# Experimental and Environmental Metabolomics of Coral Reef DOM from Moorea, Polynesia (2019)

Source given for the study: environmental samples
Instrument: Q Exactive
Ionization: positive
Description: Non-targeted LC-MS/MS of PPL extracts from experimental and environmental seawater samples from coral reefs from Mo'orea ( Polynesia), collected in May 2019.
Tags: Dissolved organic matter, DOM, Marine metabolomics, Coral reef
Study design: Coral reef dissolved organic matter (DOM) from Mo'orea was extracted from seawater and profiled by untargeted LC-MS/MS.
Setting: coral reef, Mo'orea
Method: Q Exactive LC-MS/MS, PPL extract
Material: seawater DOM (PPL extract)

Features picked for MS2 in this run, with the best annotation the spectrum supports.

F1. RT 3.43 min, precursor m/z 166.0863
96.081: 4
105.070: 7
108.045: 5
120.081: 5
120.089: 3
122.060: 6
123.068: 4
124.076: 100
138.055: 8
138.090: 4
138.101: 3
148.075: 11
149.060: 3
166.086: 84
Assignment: Composition C9H12NO2+; not identified further.
Annotated peaks: m/z 96.081 C6H10N+ (C3H2O2 lost); m/z 105.070 C8H9+ (CH3NO2 lost); m/z 108.045 C6H6NO+ (C3H6O lost); m/z 120.081 C8H10N+ (CH2O2 lost); m/z 122.060 C7H8NO+ (C2H4O lost); m/z 124.076 C7H10NO+ (C2H2O lost); m/z 138.055 C7H8NO2+ (C2H4 lost); m/z 148.075 C9H10NO+ (H2O lost); m/z 166.086 C9H12NO2+ (precursor)

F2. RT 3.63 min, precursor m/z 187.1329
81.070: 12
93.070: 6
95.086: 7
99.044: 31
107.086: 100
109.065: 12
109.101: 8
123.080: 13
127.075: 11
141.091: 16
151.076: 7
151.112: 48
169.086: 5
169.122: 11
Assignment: C10H19O3+; most likely C10H18O3 as [M+H]+. No structure assigned.
Annotated peaks: m/z 81.070 C6H9+ (C4H10O3 lost); m/z 93.070 C7H9+ (C3H10O3 lost); m/z 95.086 C7H11+ (C3H8O3 lost); m/z 99.044 C5H7O2+ (C5H12O lost); m/z 107.086 C8H11+ (C2H8O3 lost); m/z 109.065 C7H9O+ (C3H10O2 lost); m/z 109.101 C8H13+ (C2H6O3 lost); m/z 127.075 C7H11O2+ (C3H8O lost); m/z 141.091 C8H13O2+ (C2H6O lost); m/z 151.112 C10H15O+ (2 H2O lost); m/z 169.122 C10H17O2+ (H2O lost)

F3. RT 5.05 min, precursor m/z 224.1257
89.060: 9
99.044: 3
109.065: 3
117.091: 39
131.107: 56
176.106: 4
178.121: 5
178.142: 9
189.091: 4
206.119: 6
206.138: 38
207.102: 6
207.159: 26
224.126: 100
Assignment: Composition C10H19NNaO3+; not identified further. This ion alone may not settle the call.
Annotated peaks: m/z 89.060 C4H9O2+ (C6H10NNaO lost); m/z 99.044 C5H7O2+ (C5H12NNaO lost); m/z 109.065 C7H9O+ (C3H10NNaO2 lost); m/z 117.091 C6H13O2+ (C4H6NNaO lost); m/z 131.107 C7H15O2+ (C3H4NNaO lost); m/z 224.126 C10H19NNaO3+ (precursor)

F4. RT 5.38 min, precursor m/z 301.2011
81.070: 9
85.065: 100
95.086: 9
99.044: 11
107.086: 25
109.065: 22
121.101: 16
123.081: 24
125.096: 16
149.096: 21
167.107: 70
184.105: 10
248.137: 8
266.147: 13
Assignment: Composition C16H29O5+; not identified further. This ion alone may not settle the call.
Annotated peaks: m/z 81.070 C6H9+; m/z 85.065 C5H9O+; m/z 95.086 C7H11+; m/z 99.044 C5H7O2+; m/z 107.086 C8H11+ (C8H18O5 lost); m/z 109.065 C7H9O+ (C9H20O4 lost); m/z 125.096 C8H13O+ (C8H16O4 lost); m/z 149.096 C10H13O+ (C6H16O4 lost); m/z 167.107 C10H15O2+ (C6H14O3 lost)

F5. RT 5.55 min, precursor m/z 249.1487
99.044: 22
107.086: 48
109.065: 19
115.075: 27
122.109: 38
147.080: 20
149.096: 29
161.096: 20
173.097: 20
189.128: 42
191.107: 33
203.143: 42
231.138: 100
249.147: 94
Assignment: No confident match or formula.

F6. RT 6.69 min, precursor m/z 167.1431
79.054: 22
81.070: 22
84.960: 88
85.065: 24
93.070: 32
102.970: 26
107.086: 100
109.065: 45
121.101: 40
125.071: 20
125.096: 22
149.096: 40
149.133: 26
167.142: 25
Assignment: Composition C11H19O+; not identified further. Possibly formed in the source.
Annotated peaks: m/z 79.054 C6H7+ (C5H12O lost); m/z 81.070 C6H9+ (C5H10O lost); m/z 85.065 C5H9O+ (C6H10 lost); m/z 93.070 C7H9+ (C4H10O lost); m/z 107.086 C8H11+ (C3H8O lost); m/z 109.065 C7H9O+ (C4H10 lost); m/z 125.096 C8H13O+ (C3H6 lost); m/z 149.133 C11H17+ (H2O lost); m/z 167.142 C11H19O+ (precursor)

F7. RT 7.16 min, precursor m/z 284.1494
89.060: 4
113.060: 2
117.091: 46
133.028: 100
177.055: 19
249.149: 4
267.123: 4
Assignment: Composition C14H22NO5+; not identified further. This ion alone may not settle the call.
Annotated peaks: m/z 117.091 C6H13O2+ (C8H9NO3 lost); m/z 133.028 C8H5O2+ (C6H17NO3 lost); m/z 267.123 C14H19O5+ (NH3 lost)

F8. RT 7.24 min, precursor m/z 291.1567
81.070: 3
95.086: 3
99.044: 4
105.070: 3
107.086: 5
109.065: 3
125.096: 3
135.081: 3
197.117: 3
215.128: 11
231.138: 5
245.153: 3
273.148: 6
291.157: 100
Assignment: Composition C15H24NaO4+; not identified further. This ion alone may not settle the call.
Annotated peaks: m/z 81.070 C6H9+; m/z 95.086 C7H11+ (C8H13NaO4 lost); m/z 99.044 C5H7O2+ (C10H17NaO2 lost); m/z 105.070 C8H9+ (C7H15NaO4 lost); m/z 107.086 C8H11+ (C7H13NaO4 lost); m/z 109.065 C7H9O+ (C8H15NaO3 lost); m/z 125.096 C8H13O+ (C7H11NaO3 lost); m/z 135.081 C9H11O+ (C6H13NaO3 lost); m/z 197.117 C11H17O3+ (C4H7NaO lost); m/z 215.128 C11H19O4+ (C4H5Na lost); m/z 231.138 C15H19O2+ (H5NaO2 lost); m/z 291.157 C15H24NaO4+ (precursor)

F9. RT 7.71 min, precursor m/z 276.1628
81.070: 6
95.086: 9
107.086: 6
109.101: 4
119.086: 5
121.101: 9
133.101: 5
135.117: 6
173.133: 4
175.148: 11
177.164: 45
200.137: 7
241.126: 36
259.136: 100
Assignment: C13H26NO3S+; most likely C13H22O3S as [M+NH4]+. No structure assigned.
Annotated peaks: m/z 81.070 C6H9+ (C7H17NO3S lost); m/z 95.086 C7H11+ (C6H15NO3S lost); m/z 107.086 C8H11+ (C5H15NO3S lost); m/z 119.086 C9H11+ (C4H15NO3S lost); m/z 133.101 C10H13+ (C3H13NO3S lost); m/z 135.117 C10H15+ (C3H11NO3S lost); m/z 175.148 C13H19+ (H7NO3S lost); m/z 177.164 C13H21+ (H5NO3S lost); m/z 241.126 C13H21O2S+ (H2O + NH3 lost); m/z 259.136 C13H23O3S+ (NH3 lost)

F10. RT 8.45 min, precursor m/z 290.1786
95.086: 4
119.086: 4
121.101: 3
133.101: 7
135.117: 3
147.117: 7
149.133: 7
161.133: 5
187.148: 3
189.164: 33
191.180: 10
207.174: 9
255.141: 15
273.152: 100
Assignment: C14H28NO3S+; most likely C14H24O3S as [M+NH4]+. No structure assigned.
Annotated peaks: m/z 95.086 C7H11+ (C7H17NO3S lost); m/z 133.101 C10H13+ (C4H15NO3S lost); m/z 147.117 C11H15+ (C3H13NO3S lost); m/z 149.133 C11H17+ (C3H11NO3S lost); m/z 161.133 C12H17+ (C2H11NO3S lost); m/z 189.164 C14H21+ (H7NO3S lost); m/z 191.180 C14H23+ (H5NO3S lost); m/z 207.174 C14H23O+ (H5NO2S lost); m/z 255.141 C14H23O2S+ (H2O + NH3 lost); m/z 273.152 C14H25O3S+ (NH3 lost)

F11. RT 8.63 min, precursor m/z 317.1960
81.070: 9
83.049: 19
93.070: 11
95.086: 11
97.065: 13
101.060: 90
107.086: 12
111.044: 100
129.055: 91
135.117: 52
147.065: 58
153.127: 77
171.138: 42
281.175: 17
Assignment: Level 3: related to the [M+H]+ ion of 3-hydroxydecanoyl glutamic acid, CCCCCCCC(O)CC(=O)NC(CCC(=O)O)C(=O)O, with +CH -N (-0.9952 Da). So [M+H]+ of C16H28O6. The link is tentative.
Annotated peaks: m/z 81.070 C6H9+; m/z 83.049 C5H7O+; m/z 93.070 C7H9+; m/z 95.086 C7H11+; m/z 97.065 C6H9O+; m/z 101.060 C5H9O2+; m/z 107.086 C8H11+; m/z 129.055 C6H9O3+ (C10H20O3 lost); m/z 135.117 C10H15+ (C6H14O6 lost); m/z 147.065 C6H11O4+ (C10H18O2 lost); m/z 153.127 C10H17O+ (C6H12O5 lost); m/z 281.175 C16H25O4+ (2 H2O lost)

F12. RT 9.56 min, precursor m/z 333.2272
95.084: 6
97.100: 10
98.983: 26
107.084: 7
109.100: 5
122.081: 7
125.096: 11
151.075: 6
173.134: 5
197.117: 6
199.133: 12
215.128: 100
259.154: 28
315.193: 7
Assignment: Composition C17H33O6+; not identified further. This ion alone may not settle the call.
Annotated peaks: m/z 125.096 C8H13O+; m/z 151.075 C9H11O2+ (C8H22O4 lost); m/z 199.133 C11H19O3+ (C6H14O3 lost); m/z 215.128 C11H19O4+ (C6H14O2 lost); m/z 259.154 C13H23O5+ (C4H10O lost)

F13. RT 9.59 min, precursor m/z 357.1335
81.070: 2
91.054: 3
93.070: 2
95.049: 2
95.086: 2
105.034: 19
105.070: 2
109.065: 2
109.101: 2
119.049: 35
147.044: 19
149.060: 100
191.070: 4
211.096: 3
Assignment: Composition C20H21O6+; not identified further.
Annotated peaks: m/z 105.034 C7H5O+; m/z 119.049 C8H7O+; m/z 147.044 C9H7O2+; m/z 149.060 C9H9O2+

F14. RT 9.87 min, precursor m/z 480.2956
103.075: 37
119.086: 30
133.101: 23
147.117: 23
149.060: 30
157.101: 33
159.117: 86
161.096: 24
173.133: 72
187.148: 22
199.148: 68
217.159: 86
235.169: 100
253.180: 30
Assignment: C26H42NO7+; most likely C26H38O7 as [M+NH4]+. No structure assigned.
Annotated peaks: m/z 103.075 C5H11O2+; m/z 119.086 C9H11+; m/z 133.101 C10H13+; m/z 147.117 C11H15+; m/z 149.060 C9H9O2+; m/z 157.101 C12H13+; m/z 159.117 C12H15+; m/z 161.096 C11H13O+; m/z 173.133 C13H17+; m/z 187.148 C14H19+; m/z 199.148 C15H19+; m/z 217.159 C15H21O+; m/z 235.169 C15H23O2+; m/z 253.180 C15H25O3+

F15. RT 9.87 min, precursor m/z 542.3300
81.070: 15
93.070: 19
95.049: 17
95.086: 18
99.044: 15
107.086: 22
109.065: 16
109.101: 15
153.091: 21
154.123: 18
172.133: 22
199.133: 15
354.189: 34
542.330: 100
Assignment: C26H49NNaO9+; most likely C26H49NO9 as [M+Na]+. No structure assigned. This ion alone may not settle the call.
Annotated peaks: m/z 81.070 C6H9+; m/z 93.070 C7H9+; m/z 95.049 C6H7O+; m/z 95.086 C7H11+; m/z 99.044 C5H7O2+; m/z 107.086 C8H11+; m/z 109.065 C7H9O+; m/z 109.101 C8H13+; m/z 153.091 C9H13O2+; m/z 154.123 C9H16NO+; m/z 172.133 C9H18NO2+; m/z 199.133 C11H19O3+; m/z 354.189 C16H29NNaO6+ (C10H20O3 lost); m/z 542.330 C26H49NNaO9+ (precursor)

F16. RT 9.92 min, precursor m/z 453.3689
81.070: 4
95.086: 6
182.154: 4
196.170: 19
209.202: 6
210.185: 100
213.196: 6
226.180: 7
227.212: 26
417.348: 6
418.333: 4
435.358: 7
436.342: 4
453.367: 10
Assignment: Best ion formula, uncertain: C26H49N2O4+.
Annotated peaks: m/z 81.070 C6H9+; m/z 95.086 C7H11+; m/z 196.170 C12H22NO+; m/z 209.202 C13H25N2+; m/z 210.185 C13H24NO+; m/z 213.196 C12H25N2O+; m/z 226.180 C13H24NO2+; m/z 227.212 C13H27N2O+; m/z 417.348 C26H45N2O2+ (2 H2O lost); m/z 418.333 C26H44NO3+ (H2O + NH3 lost); m/z 435.358 C26H47N2O3+ (H2O lost); m/z 436.342 C26H46NO4+ (NH3 lost); m/z 453.367 C26H49N2O4+ (precursor)

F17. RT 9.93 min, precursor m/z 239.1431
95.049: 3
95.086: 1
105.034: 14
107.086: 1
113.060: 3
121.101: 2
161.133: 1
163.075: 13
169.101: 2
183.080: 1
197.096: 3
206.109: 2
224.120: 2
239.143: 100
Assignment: Composition C17H19O+; not identified further.
Annotated peaks: m/z 95.049 C6H7O+ (C11H12 lost); m/z 95.086 C7H11+ (C10H8O lost); m/z 105.034 C7H5O+ (C10H14 lost); m/z 107.086 C8H11+ (C9H8O lost); m/z 169.101 C13H13+ (C4H6O lost); m/z 183.080 C13H11O+ (C4H8 lost); m/z 197.096 C14H13O+ (C3H6 lost); m/z 206.109 C16H14+•; m/z 224.120 C16H16O+•; m/z 239.143 C17H19O+ (precursor)

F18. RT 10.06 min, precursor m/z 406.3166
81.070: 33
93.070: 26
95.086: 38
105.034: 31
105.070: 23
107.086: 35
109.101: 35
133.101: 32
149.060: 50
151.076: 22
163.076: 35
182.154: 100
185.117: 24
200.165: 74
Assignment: Unassigned.

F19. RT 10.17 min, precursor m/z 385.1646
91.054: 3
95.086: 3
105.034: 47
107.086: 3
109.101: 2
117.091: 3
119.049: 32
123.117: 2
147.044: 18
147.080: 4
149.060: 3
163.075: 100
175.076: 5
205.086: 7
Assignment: Composition C22H25O6+; not identified further.
Annotated peaks: m/z 105.034 C7H5O+; m/z 119.049 C8H7O+; m/z 147.044 C9H7O2+; m/z 163.075 C10H11O2+; m/z 175.076 C11H11O2+; m/z 205.086 C12H13O3+ (C10H12O3 lost)

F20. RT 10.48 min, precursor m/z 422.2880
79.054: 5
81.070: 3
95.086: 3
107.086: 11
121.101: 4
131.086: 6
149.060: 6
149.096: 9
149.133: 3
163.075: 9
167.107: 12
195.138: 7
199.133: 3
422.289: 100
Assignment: Composition C22H41NNaO5+; not identified further. This ion alone may not settle the call.
Annotated peaks: m/z 79.054 C6H7+; m/z 81.070 C6H9+; m/z 95.086 C7H11+; m/z 107.086 C8H11+; m/z 131.086 C10H11+; m/z 149.060 C9H9O2+; m/z 149.096 C10H13O+; m/z 149.133 C11H17+; m/z 163.075 C10H11O2+; m/z 167.107 C10H15O2+; m/z 195.138 C12H19O2+; m/z 199.133 C11H19O3+; m/z 422.289 C22H41NNaO5+ (precursor)

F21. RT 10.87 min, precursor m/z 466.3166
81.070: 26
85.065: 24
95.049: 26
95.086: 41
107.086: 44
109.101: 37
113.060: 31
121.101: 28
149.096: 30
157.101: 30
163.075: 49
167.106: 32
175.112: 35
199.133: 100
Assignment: Composition C26H44NO6+; not identified further.
Annotated peaks: m/z 81.070 C6H9+; m/z 85.065 C5H9O+; m/z 95.049 C6H7O+; m/z 95.086 C7H11+; m/z 107.086 C8H11+; m/z 109.101 C8H13+; m/z 113.060 C6H9O2+; m/z 149.096 C10H13O+; m/z 157.101 C12H13+; m/z 163.075 C10H11O2+; m/z 167.106 C10H15O2+; m/z 175.112 C12H15O+; m/z 199.133 C11H19O3+

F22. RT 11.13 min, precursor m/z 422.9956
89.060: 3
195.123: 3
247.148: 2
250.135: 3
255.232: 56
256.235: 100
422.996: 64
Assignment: Unknown.

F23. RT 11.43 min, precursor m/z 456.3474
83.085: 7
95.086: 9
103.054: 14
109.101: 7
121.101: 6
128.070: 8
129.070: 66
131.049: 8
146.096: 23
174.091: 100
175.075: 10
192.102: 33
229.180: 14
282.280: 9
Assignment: Composition C29H46NO3+; not identified further.
Annotated peaks: m/z 83.085 C6H11+; m/z 95.086 C7H11+; m/z 103.054 C8H7+; m/z 109.101 C8H13+; m/z 128.070 C6H10NO2+; m/z 129.070 C10H9+; m/z 131.049 C9H7O+; m/z 146.096 C10H12N+; m/z 174.091 C11H12NO+; m/z 175.075 C11H11O2+; m/z 192.102 C11H14NO2+; m/z 229.180 C13H25O3+; m/z 282.280 C18H36NO+ (C11H10O2 lost)

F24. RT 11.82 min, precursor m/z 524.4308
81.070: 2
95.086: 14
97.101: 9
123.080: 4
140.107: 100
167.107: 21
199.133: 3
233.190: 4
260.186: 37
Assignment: Composition C31H58NO5+; not identified further.
Annotated peaks: m/z 95.086 C7H11+; m/z 97.101 C7H13+; m/z 140.107 C8H14NO+; m/z 167.107 C10H15O2+; m/z 260.186 C13H26NO4+

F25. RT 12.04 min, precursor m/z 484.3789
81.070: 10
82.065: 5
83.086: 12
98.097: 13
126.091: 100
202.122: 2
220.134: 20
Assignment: Best ion formula, uncertain: C31H50NO3+.
Annotated peaks: m/z 81.070 C6H9+; m/z 82.065 C5H8N+; m/z 83.086 C6H11+; m/z 98.097 C6H12N+; m/z 126.091 C7H12NO+; m/z 220.134 C13H18NO2+
